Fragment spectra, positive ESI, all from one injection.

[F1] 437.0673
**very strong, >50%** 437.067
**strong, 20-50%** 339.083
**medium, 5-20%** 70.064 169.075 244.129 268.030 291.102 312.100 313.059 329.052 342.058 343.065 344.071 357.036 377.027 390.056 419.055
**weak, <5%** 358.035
C22H12F3N4OS+ fits the precursor and fragments; [M+H]+ of C22H11F3N4OS. Structure not assigned. Observed at 8.3 min.
Peaks:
- m/z 169.075 C11H9N2+
- m/z 312.100 C19H12N4O+•
- m/z 339.083 C18H10F3N4+ loss of C4H2OS
- m/z 344.071 C19H12N4OS+•
- m/z 419.055 C22H10F3N4S+ loss of H2O
- m/z 437.067 precursor

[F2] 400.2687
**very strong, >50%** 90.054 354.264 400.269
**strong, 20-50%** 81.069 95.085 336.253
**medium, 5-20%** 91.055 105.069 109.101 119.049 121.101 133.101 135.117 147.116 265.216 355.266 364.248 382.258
C21H38NO6+; most likely C21H37NO6 as [M+H]+. No structure assigned. Observed at 9.1 min.
Peaks:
- m/z 81.069 C6H9+
- m/z 90.054 C3H8NO2+
- m/z 91.055 C7H7+
- m/z 95.085 C7H11+
- m/z 105.069 C8H9+
- m/z 109.101 C8H13+
- m/z 119.049 C8H7O+
- m/z 121.101 C9H13+
- m/z 133.101 C10H13+
- m/z 135.117 C10H15+
- m/z 147.116 C11H15+
- m/z 265.216 C17H29O2+ loss of C4H9NO4
- m/z 336.253 C20H34NO3+ loss of CH2O2 + H2O
- m/z 354.264 C20H36NO4+ loss of CH2O2
- m/z 364.248 C21H34NO4+ loss of 2 H2O
- m/z 382.258 C21H36NO5+ loss of H2O
- m/z 400.269 precursor

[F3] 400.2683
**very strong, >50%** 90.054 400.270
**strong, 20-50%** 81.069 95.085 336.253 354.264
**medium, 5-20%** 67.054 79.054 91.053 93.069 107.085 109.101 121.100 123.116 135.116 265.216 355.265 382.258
C21H38NO6+; most likely C21H37NO6 as [M+H]+. No structure assigned. Observed at 9.2 min.
Peaks:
- m/z 67.054 C5H7+
- m/z 79.054 C6H7+
- m/z 81.069 C6H9+
- m/z 90.054 C3H8NO2+
- m/z 91.053 C7H7+
- m/z 93.069 C7H9+
- m/z 95.085 C7H11+
- m/z 107.085 C8H11+
- m/z 109.101 C8H13+
- m/z 121.100 C9H13+
- m/z 123.116 C9H15+
- m/z 135.116 C10H15+
- m/z 354.264 C20H36NO4+ loss of CH2O2
- m/z 382.258 C21H36NO5+ loss of H2O
- m/z 400.270 precursor

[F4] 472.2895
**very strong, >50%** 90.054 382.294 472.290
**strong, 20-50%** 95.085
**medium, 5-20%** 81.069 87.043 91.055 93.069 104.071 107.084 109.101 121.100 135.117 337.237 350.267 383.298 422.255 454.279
C24H42NO8+; most likely C24H41NO8 as [M+H]+. No structure assigned. Observed at 9.3 min.
Peaks:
- m/z 81.069 C6H9+
- m/z 87.043 C4H7O2+
- m/z 90.054 C3H8NO2+
- m/z 93.069 C7H9+
- m/z 95.085 C7H11+
- m/z 104.071 C4H10NO2+
- m/z 107.084 C8H11+
- m/z 109.101 C8H13+
- m/z 121.100 C9H13+
- m/z 135.117 C10H15+
- m/z 337.237 C20H33O4+ loss of C4H9NO4
- m/z 350.267 C21H36NO3+ loss of C3H6O5
- m/z 382.294 C22H40NO4+ loss of C2H2O4
- m/z 454.279 C24H40NO7+ loss of H2O
- m/z 472.290 precursor

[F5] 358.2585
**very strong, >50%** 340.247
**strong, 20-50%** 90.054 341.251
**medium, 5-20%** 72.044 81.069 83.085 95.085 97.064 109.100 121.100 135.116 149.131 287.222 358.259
C19H36NO5+; most likely C19H35NO5 as [M+H]+. No structure assigned. Observed at 9.7 min.
Possible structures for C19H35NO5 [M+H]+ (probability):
- O=C(O)CCCCCCCCCCCCCCC(=O)NCCC(=O)O (in silico) (17%)
- not listed (83%)
Peaks:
- m/z 72.044 C3H6NO+
- m/z 81.069 C6H9+
- m/z 83.085 C6H11+
- m/z 90.054 C3H8NO2+
- m/z 95.085 C7H11+
- m/z 97.064 C6H9O+
- m/z 109.100 C8H13+
- m/z 121.100 C9H13+
- m/z 135.116 C10H15+
- m/z 149.131 C11H17+
- m/z 340.247 C19H34NO4+ loss of H2O
- m/z 358.259 precursor

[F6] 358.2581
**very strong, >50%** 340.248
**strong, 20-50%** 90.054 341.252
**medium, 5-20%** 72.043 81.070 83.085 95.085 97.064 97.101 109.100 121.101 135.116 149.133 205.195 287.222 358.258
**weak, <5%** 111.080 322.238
C19H36NO5+; most likely C19H35NO5 as [M+H]+. No structure assigned. Observed at 9.7 min.
Possible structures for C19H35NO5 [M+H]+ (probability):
- O=C(O)CCCCCCCCCCCCCCC(=O)NCCC(=O)O (in silico) (17%)
- not listed (83%)
Peaks:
- m/z 72.043 C3H6NO+
- m/z 81.070 C6H9+
- m/z 83.085 C6H11+
- m/z 90.054 C3H8NO2+
- m/z 95.085 C7H11+
- m/z 97.064 C6H9O+
- m/z 97.101 C7H13+
- m/z 109.100 C8H13+
- m/z 121.101 C9H13+
- m/z 135.116 C10H15+
- m/z 205.195 C15H25+ loss of C4H11NO5
- m/z 340.248 C19H34NO4+ loss of H2O
- m/z 358.258 precursor

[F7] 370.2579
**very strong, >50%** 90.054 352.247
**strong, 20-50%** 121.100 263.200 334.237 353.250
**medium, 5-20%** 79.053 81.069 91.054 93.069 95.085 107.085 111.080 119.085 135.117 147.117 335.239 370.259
Composition C20H36NO5+; not identified further. Observed at 9.8 min.
Peaks:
- m/z 79.053 C6H7+
- m/z 81.069 C6H9+
- m/z 90.054 C3H8NO2+
- m/z 91.054 C7H7+
- m/z 93.069 C7H9+
- m/z 95.085 C7H11+
- m/z 107.085 C8H11+
- m/z 111.080 C7H11O+
- m/z 119.085 C9H11+
- m/z 121.100 C9H13+
- m/z 135.117 C10H15+
- m/z 147.117 C11H15+
- m/z 263.200 C17H27O2+ loss of C3H9NO3
- m/z 334.237 C20H32NO3+ loss of 2 H2O
- m/z 352.247 C20H34NO4+ loss of H2O
- m/z 370.259 precursor

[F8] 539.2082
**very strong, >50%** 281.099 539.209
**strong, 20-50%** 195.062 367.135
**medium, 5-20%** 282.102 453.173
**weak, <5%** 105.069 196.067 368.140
Composition C24H36NaO12+; not identified further. Observed at 10.3 min.
Peaks:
- m/z 195.062 C8H12NaO4+
- m/z 281.099 C12H18NaO6+
- m/z 367.135 C16H24NaO8+ loss of C8H12O4
- m/z 453.173 C22H29O10+ loss of C2H7NaO2
- m/z 539.209 precursor

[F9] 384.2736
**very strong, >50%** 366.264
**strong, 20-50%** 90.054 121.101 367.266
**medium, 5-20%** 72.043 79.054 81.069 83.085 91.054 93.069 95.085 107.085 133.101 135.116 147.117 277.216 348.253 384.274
C21H38NO5+; most likely C21H37NO5 as [M+H]+. No structure assigned. Observed at 10.3 min.
Peaks:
- m/z 72.043 C3H6NO+
- m/z 79.054 C6H7+
- m/z 81.069 C6H9+
- m/z 83.085 C6H11+
- m/z 90.054 C3H8NO2+
- m/z 91.054 C7H7+
- m/z 93.069 C7H9+
- m/z 95.085 C7H11+
- m/z 107.085 C8H11+
- m/z 121.101 C9H13+
- m/z 133.101 C10H13+
- m/z 135.116 C10H15+
- m/z 147.117 C11H15+
- m/z 277.216 C18H29O2+ loss of C3H9NO3
- m/z 348.253 C21H34NO3+ loss of 2 H2O
- m/z 366.264 C21H36NO4+ loss of H2O
- m/z 384.274 precursor

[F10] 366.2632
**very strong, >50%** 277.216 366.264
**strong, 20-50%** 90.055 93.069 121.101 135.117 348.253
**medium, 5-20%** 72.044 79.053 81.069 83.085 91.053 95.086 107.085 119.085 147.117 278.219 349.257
Composition C21H36NO4+; not identified further. Observed at 10.3 min.
Peaks:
- m/z 72.044 C3H6NO+
- m/z 79.053 C6H7+
- m/z 81.069 C6H9+
- m/z 83.085 C6H11+
- m/z 90.055 C3H8NO2+
- m/z 91.053 C7H7+
- m/z 93.069 C7H9+
- m/z 95.086 C7H11+
- m/z 107.085 C8H11+
- m/z 119.085 C9H11+
- m/z 121.101 C9H13+
- m/z 135.117 C10H15+
- m/z 147.117 C11H15+
- m/z 277.216 C18H29O2+ loss of C3H7NO2
- m/z 348.253 C21H34NO3+ loss of H2O
- m/z 366.264 precursor

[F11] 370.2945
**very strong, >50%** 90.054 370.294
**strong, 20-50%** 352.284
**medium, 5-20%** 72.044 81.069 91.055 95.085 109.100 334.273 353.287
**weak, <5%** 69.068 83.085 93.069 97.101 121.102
Composition C21H40NO4+; not identified further. Observed at 10.5 min.
Peaks:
- m/z 72.044 C3H6NO+
- m/z 81.069 C6H9+
- m/z 83.085 C6H11+
- m/z 90.054 C3H8NO2+
- m/z 93.069 C7H9+
- m/z 95.085 C7H11+
- m/z 97.101 C7H13+
- m/z 109.100 C8H13+
- m/z 121.102 C9H13+
- m/z 334.273 C21H36NO2+ loss of 2 H2O
- m/z 352.284 C21H38NO3+ loss of H2O
- m/z 370.294 precursor

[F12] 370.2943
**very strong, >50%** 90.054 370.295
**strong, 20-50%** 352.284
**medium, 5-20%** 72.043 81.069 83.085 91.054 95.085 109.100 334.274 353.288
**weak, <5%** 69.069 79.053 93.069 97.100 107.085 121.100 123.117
Composition C21H40NO4+; not identified further. Observed at 10.6 min.
Peaks:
- m/z 72.043 C3H6NO+
- m/z 81.069 C6H9+
- m/z 83.085 C6H11+
- m/z 90.054 C3H8NO2+
- m/z 91.054 C7H7+
- m/z 93.069 C7H9+
- m/z 95.085 C7H11+
- m/z 97.100 C7H13+
- m/z 107.085 C8H11+
- m/z 109.100 C8H13+
- m/z 352.284 C21H38NO3+ loss of H2O
- m/z 370.295 precursor

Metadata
Species: Burkholderia cenocepacia
Mass spectrometer: impact II
Extract: C18 SPE
Medium: M9 minimal medium
Genotype: wild type
Method: positive mode, impact II
Strain: J2315
Project: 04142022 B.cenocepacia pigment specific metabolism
